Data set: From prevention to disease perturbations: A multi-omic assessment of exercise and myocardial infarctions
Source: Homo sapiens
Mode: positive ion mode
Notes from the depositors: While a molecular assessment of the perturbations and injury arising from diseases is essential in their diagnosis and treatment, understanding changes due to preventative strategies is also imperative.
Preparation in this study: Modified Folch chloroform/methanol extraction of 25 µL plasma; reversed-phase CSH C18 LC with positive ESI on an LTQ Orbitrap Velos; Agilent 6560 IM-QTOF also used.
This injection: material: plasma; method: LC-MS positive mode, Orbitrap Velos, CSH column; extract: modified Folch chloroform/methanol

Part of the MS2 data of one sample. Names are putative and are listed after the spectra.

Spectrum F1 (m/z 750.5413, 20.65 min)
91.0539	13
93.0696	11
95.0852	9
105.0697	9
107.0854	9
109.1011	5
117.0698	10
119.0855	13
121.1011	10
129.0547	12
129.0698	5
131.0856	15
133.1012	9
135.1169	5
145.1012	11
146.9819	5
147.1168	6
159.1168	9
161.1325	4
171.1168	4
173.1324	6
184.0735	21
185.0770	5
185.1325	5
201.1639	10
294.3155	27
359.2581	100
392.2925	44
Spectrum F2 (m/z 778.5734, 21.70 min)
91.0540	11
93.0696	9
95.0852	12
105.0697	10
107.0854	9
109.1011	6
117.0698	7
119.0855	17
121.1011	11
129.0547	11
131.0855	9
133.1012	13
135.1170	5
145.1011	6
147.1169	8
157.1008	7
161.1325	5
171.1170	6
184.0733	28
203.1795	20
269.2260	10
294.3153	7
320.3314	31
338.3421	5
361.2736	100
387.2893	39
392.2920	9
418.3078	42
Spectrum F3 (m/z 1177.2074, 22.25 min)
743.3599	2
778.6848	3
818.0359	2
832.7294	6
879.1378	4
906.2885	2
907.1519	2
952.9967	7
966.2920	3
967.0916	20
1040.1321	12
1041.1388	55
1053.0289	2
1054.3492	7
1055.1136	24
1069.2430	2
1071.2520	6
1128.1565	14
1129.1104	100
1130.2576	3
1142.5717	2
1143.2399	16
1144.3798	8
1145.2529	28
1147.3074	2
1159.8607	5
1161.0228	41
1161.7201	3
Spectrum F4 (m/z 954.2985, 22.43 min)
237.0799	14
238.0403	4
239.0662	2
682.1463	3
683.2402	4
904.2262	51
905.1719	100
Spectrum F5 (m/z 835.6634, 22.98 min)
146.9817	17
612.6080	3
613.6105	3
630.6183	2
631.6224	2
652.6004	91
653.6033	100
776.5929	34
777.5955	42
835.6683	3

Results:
F1 (750.5413): The ion is C43H77NO7P+. Class: Glycerophospholipids.
Fragment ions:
  91.0539 = C7H7+
  93.0696 = C7H9+
  95.0852 = C7H11+
  105.0697 = C8H9+
  107.0854 = C8H11+
  109.1011 = C8H13+
  117.0698 = C9H9+
  119.0855 = C9H11+
  121.1011 = C9H13+
  129.0547 = C6H9O3+
  129.0698 = C10H9+
  131.0856 = C10H11+
  133.1012 = C10H13+
  135.1169 = C10H15+
  145.1012 = C11H13+
  147.1168 = C11H15+
  159.1168 = C12H15+
  161.1325 = C12H17+
  171.1168 = C13H15+
  173.1324 = C13H17+
  184.0735 = C5H15NO4P+
  185.1325 = C14H17+
  201.1639 = C15H21+
  294.3155 = C20H40N+
  359.2581 = C23H35O3+
  392.2925 = C20H43NO4P+
F2 (778.5734): The ion is C45H81NO7P+. Class: Glycerophospholipids.
Fragment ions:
  91.0540 = C7H7+
  93.0696 = C7H9+
  95.0852 = C7H11+
  105.0697 = C8H9+
  107.0854 = C8H11+
  109.1011 = C8H13+
  117.0698 = C9H9+
  119.0855 = C9H11+
  121.1011 = C9H13+
  129.0547 = C6H9O3+
  131.0855 = C10H11+
  133.1012 = C10H13+
  135.1170 = C10H15+
  145.1011 = C11H13+
  147.1169 = C11H15+
  157.1008 = C12H13+
  161.1325 = C12H17+
  171.1170 = C13H15+
  184.0733 = C5H15NO4P+
  203.1795 = C15H23+
  269.2260 = C20H29+
  294.3153 = C20H40N+
  320.3314 = C22H42N+
  338.3421 = C22H44NO+
  361.2736 = C23H37O3+
  387.2893 = C25H39O3+
  392.2920 = C20H43NO4P+
  418.3078 = C22H45NO4P+
F3 (1177.2074): Unassigned.
F4 (954.2985): Not annotated.
F5 (835.6634): Lipid SM 42:2;O2 (C47H93N2O6P, [M+Na]+); chains and positions are not fixed.
Fragment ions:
  146.9817 = C2H5NaO4P+
  776.5929 = C44H84NNaO6P+ loss of C3H9N
  835.6683 = C47H93N2NaO6P+ precursor
